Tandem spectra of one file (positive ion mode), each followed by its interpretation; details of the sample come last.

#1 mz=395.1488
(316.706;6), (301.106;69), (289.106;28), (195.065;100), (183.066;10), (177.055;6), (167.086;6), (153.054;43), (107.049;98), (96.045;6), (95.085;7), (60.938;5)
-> Main product ions: 195.065 C10H11O4+, 107.049 C7H7O+. Ion formula C23H23O6+; adduct and structure open. Likely class: Diarylheptanoids. It comes off at 5.6 min.

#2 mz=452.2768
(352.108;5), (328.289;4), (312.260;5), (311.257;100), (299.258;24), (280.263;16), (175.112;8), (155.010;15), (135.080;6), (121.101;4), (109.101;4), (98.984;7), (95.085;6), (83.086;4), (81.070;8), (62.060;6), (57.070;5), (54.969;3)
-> Fragment formulas: 311.257 C19H35O3+, 299.258 C18H35O3+, 280.263 C18H34NO+. LPE 16:1, C21H42NO7P, [M+H]+; lysophosphatidylethanolamine by its class-specific fragments. It comes off at 6.1 min.

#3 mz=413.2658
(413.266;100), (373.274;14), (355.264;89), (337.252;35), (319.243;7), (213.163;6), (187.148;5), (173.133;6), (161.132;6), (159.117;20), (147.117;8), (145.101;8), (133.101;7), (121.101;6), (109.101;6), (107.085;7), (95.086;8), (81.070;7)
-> Fragments: 355.264 C24H35O2+, 337.252 C24H33O+. Ion formula C24H38NaO4+; adduct and structure open. Likely class: Steroids and steroid derivatives. It comes off at 5.3 min.

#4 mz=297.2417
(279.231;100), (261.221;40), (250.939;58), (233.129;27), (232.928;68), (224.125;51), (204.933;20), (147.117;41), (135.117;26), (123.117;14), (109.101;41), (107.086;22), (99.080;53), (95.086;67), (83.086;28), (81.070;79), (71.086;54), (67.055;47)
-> Fragment formulas: 279.231 C18H31O2+, 81.070 C6H9+. Ion formula C18H33O3+; adduct and structure open. It comes off at 5.5 min.

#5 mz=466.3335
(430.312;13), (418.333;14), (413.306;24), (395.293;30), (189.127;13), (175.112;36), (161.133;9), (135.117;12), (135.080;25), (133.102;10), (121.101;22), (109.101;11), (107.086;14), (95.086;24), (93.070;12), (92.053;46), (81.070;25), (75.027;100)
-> Fragments: 175.112 C12H15O+, 92.053 C3H10NS+, 75.027 C3H7S+. C27H48NO3S+; most likely C27H47NO3S as [M+H]+. No structure assigned. Likely class: Steroids and steroid derivatives. It comes off at 5.4 min.
Structure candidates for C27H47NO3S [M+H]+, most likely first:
- CSCCNC(=O)CCC(C)C1CCC2C3C(O)CC4CC(O)CCC4(C)C3CCC12C 0.21
- CSCCNC(=O)CCC(C)C1CCC2C3CC(O)C4CC(O)CCC4(C)C3CCC12C (in silico) 0.06
- CSCCNC(=O)CCC(C)C1CCC2C3CCC4CC(O)CCC4(C)C3CC(O)C12C 0.05
- not listed 0.68

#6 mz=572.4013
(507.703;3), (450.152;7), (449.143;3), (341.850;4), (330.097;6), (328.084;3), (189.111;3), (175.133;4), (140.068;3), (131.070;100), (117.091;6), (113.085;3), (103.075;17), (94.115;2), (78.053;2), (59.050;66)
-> Assigned ions: 131.070 C6H11O3+, 117.091 C6H13O2+, 103.075 C5H11O2+, 59.050 C3H7O+. C27H58NO11+; most likely C27H54O11 as [M+NH4]+. No structure assigned. It comes off at 4.9 min.
Structure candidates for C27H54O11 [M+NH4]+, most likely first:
- CC(O)COC(C)COC(C)COC(C)COC(C)COC(C)COC(C)COC(C)COC(C)C(=O)O (in silico) 0.10
- CC(O)COC(C)COC(C)COC(C)C(=O)OC(C)COC(C)COC(C)COC(C)COC(C)CO 0.08
- CC(O)COC(C)COC(C)COC(C)COC(C)COC(C)COC(C)COC(C)COCCC(=O)O 0.07
- not listed 0.75

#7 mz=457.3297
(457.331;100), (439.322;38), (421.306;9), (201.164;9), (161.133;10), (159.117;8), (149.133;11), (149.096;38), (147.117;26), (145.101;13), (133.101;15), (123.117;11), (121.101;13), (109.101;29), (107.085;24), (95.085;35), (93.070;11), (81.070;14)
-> Fragment formulas: 439.322 C29H43O3+, 149.096 C10H13O+, 147.117 C11H15+, 109.101 C8H13+, 107.085 C8H11+, 95.085 C7H11+. Tentative composition C29H45O4+. It comes off at 5.9 min.

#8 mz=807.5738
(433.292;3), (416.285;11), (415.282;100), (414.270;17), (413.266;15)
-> Ion formula C48H80NaO8+; adduct and structure open. Likely class: Steroids and steroid derivatives. It comes off at 5.7 min.

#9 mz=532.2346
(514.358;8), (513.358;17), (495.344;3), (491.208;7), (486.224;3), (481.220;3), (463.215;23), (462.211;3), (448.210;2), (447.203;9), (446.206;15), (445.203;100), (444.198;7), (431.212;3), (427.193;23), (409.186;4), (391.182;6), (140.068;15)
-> Not annotated. It comes off at 5.2 min.

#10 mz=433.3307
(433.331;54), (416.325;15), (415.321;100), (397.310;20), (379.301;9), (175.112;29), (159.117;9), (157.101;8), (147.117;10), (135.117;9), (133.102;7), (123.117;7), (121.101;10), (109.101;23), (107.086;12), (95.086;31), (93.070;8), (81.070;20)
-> Assigned ions: 415.321 C27H43O3+, 175.112 C12H15O+, 109.101 C8H13+, 95.086 C7H11+. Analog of 7-Oxocholesterol (CC(C)CCCC(C)C1CCC2C3C(=O)C=C4CC(O)CCC4(C)C3CCC12C); mass difference +31.9898, +O2. Likely C27H44O4, observed as [M+H]+. Suggests two more oxygens. The link is tentative. It comes off at 5.1 min.

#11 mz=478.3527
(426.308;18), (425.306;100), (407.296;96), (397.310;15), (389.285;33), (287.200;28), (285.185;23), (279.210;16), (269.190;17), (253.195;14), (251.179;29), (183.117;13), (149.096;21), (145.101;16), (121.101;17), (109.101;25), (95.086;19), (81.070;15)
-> Main product ions: 425.306 C28H41O3+, 407.296 C28H39O2+, 389.285 C28H37O+, 251.179 C19H23+. C28H48NO5+; most likely C28H44O5 as [M+NH4]+. No structure assigned. Likely class: Steroids and steroid derivatives. It comes off at 5.6 min.

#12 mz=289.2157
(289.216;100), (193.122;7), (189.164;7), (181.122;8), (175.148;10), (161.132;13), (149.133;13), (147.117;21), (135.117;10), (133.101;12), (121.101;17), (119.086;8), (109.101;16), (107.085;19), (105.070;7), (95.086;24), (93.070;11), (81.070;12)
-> Fragment formulas: 149.133 C11H17+, 147.117 C11H15+, 121.101 C9H13+, 109.101 C8H13+, 107.085 C8H11+, 95.086 C7H11+. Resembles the [M+H-2H2O]+ spectrum of ChenoDeoxyCholic acid (CC(CCC(=O)O)C1CCC2C3C(O)CC4CC(O)CCC4(C)C3CCC12C, m/z 357.2788); the precursor differs by -C5H8. Ion formula C19H29O2+. The link is tentative. It comes off at 5.1 min.

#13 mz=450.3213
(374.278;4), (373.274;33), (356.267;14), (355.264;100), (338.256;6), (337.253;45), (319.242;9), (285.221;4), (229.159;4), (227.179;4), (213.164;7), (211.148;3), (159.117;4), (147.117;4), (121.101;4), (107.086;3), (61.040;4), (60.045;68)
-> Assigned ions: 373.274 C24H37O3+, 355.264 C24H35O2+, 337.253 C24H33O+, 319.242 C24H31+. Tentative composition C26H44NO5+. Likely class: Steroids and steroid derivatives. It comes off at 5.7 min.

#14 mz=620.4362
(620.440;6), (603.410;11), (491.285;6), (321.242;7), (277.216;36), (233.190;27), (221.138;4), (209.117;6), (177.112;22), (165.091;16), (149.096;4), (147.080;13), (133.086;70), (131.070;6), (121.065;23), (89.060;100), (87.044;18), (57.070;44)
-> Level 3: related to the [M+NH4]+ ion of Nonoxynol-9, CCCCCCCCCc1ccc(OCCOCCOCCOCCOCCOCCOCCOCCOCCO)cc1, with -CH2 (-14.0157 Da). That gives C32H58O10 ([M+NH4]+). Reads as one CH2 fewer (demethylated form or lower homolog). It comes off at 6.3 min.

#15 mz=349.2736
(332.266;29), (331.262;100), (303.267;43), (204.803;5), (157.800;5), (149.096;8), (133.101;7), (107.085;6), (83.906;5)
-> Fragment formulas: 331.262 C22H35O2+, 303.267 C21H35O+. Ion formula C22H37O3+; adduct and structure open. It comes off at 5.9 min.
Structure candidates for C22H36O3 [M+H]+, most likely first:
- 12,15-Epoxy-13,14-dimethyleicosa-10,12,14-trienoic acid, CCCCCc1oc(C=CCCCCCCCCC(=O)O)c(C)c1C 0.16
- 10-(4-octylfuran-3-yl)dec-8-enoic acid, CCCCCCCCc1cocc1CC=CCCCCCCC(=O)O 0.05
- CC=CCCCC=CC1CCC(=O)C1CCCCCC(C)(C)C(=O)O 0.05
- 20-(oxiren-2-yl)icosa-17,19-dienoic acid, O=C(O)CCCCCCCCCCCCCCCC=CC=CC1=CO1 0.04
- CCCCCC=CCC=CC=C(O)C1CC1CCCCCCC(=O)O 0.04
- not listed 0.66

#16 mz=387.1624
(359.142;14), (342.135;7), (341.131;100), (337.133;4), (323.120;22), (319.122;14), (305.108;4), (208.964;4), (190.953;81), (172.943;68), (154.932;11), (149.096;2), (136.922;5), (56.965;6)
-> No annotation. It comes off at 5.8 min.

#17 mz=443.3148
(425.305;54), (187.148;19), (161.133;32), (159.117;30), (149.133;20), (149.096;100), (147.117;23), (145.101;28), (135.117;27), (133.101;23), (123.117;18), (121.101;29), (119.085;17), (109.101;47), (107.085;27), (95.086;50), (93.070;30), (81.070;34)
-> Level 3: related to the [M+H-H2O]+ ion of terpestacin, CC1=CCC2(C)C(=O)C(O)=C(C(C)CO)C2CC=C(C)C(O)CCC(C)=CCC1, with +C3H6O (+58.0419 Da). That gives C28H43O4+. The scaffold is a hypothesis. It comes off at 5.2 min.

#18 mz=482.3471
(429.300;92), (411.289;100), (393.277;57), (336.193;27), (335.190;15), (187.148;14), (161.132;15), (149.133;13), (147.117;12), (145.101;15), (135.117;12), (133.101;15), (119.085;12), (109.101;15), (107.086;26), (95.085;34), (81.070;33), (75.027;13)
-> Assigned ions: 429.300 C27H41O4+, 411.289 C27H39O3+. C27H48NO6+; most likely C27H44O6 as [M+NH4]+. No structure assigned. Likely class: Steroids and steroid derivatives. It comes off at 5.0 min.

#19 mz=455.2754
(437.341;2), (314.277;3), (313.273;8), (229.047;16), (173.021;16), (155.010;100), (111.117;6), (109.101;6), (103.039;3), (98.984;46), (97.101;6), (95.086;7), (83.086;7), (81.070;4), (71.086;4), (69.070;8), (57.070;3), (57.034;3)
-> Assigned ions: 313.273 C19H37O3+, 229.047 C6H14O7P+, 173.021 C3H10O6P+, 155.010 C3H8O5P+, 98.984 H4O4P+, 69.070 C5H9+. C21H44O8P+; most likely C21H43O8P as [M+H]+. No structure assigned. Likely class: Glycerophospholipids. It comes off at 6.2 min.

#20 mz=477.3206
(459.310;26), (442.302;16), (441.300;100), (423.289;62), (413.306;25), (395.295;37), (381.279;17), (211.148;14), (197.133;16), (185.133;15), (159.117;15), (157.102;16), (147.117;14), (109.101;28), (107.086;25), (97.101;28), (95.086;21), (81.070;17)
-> Fragment formulas: 459.310 C28H43O5+, 441.300 C28H41O4+, 423.289 C28H39O3+, 413.306 C27H41O3+, 395.295 C27H39O2+, 107.086 C8H11+. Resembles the [M+H-2H2O]+ spectrum of 3alpha,6beta,7beta,12alpha-Tetrahydroxy-5beta-cholan-24-oic Acid (CC(CCC(=O)O)C1CCC2C3C(O)C(O)C4CC(O)CCC4(C)C3CC(O)C12C, m/z 389.2686); the precursor differs by +C4H8O2. Ion formula C28H45O6+. The link is tentative. It comes off at 5.0 min.

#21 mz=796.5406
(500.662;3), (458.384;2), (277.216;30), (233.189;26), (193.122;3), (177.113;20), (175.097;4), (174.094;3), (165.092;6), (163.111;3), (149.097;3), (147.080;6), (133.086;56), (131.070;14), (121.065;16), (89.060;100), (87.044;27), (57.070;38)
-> Peaks explained: 133.086 C6H13O3+, 89.060 C4H9O2+. C40H78NO14+; most likely C40H74O14 as [M+NH4]+. No structure assigned. Likely class: Benzene and substituted derivatives. It comes off at 6.3 min.
Structure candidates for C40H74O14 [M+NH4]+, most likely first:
- Triton X-100.13, CC(C)(C)CC(C)(C)c1ccc(OCCOCCOCCOCCOCCOCCOCCOCCOCCOCCOCCOCCOCCO)cc1 0.48
- CCCCCCCCc1ccc(OCCOCCOCCOCCOCCOCCOCCOCCOCCOCCOCCOCCOCCO)cc1 0.15
- not listed 0.37

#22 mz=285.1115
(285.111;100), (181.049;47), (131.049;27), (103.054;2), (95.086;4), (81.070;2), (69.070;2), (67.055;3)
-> Fragment formulas: 181.049 C9H9O4+, 131.049 C9H7O+, 103.054 C8H7+, 95.086 C7H11+, 81.070 C6H9+, 67.055 C5H7+. C17H17O4+; most likely C17H16O4 as [M+H]+. No structure assigned. Likely class: Flavonoids. It comes off at 5.8 min.

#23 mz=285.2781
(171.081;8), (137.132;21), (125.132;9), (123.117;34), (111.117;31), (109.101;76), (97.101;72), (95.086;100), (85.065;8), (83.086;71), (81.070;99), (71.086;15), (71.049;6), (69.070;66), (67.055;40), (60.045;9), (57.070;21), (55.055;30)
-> Main product ions: 109.101 C8H13+, 97.101 C7H13+, 95.086 C7H11+, 83.086 C6H11+, 81.070 C6H9+, 69.070 C5H9+. Ion formula C18H37O2+; adduct and structure open. Likely class: Fatty Acyls. It comes off at 5.5 min.

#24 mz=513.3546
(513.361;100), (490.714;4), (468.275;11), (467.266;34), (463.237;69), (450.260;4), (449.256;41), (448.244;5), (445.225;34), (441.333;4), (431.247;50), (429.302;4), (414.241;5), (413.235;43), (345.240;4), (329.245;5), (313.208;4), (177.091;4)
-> Unassigned. It comes off at 5.4 min.

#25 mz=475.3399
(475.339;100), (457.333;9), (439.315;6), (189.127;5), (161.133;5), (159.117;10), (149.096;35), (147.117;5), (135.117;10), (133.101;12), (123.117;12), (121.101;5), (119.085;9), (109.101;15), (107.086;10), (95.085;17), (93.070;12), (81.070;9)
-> C27H48NaO5+; most likely C27H48O5 as [M+Na]+. No structure assigned. Likely class: Steroids and steroid derivatives. Another ion of the same compound would help confirm this. It comes off at 5.1 min.

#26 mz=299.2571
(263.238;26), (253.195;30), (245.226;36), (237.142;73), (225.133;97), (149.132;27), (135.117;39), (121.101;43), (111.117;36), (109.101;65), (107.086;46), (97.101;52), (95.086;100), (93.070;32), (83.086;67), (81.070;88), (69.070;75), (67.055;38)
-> Fragments: 95.086 C7H11+, 81.070 C6H9+, 69.070 C5H9+. Ion formula C18H35O3+; adduct and structure open. It comes off at 5.4 min.

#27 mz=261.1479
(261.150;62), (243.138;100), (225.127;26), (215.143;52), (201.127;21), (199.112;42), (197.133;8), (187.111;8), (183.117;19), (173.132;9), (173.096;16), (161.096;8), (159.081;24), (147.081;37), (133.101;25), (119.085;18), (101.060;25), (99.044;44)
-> No annotation. It comes off at 5.8 min.

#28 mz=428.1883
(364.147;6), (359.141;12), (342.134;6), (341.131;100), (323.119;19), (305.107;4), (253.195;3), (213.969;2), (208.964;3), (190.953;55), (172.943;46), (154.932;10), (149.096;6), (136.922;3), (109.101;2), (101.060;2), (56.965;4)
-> No confident match or formula. It comes off at 5.8 min.

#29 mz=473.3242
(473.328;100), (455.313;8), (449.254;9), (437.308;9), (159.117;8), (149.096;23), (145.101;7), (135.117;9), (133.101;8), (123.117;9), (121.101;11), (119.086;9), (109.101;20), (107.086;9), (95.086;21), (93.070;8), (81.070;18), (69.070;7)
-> Main product ions: 149.096 C10H13O+, 109.101 C8H13+, 95.086 C7H11+, 81.070 C6H9+. Ion formula C29H45O5+; adduct and structure open. It comes off at 5.2 min.

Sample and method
Organism: Rattus norvegicus
MS platform: maXis
Method: C18 reverse-phase LC-MS/MS, positive polarity
Material: feces
Project: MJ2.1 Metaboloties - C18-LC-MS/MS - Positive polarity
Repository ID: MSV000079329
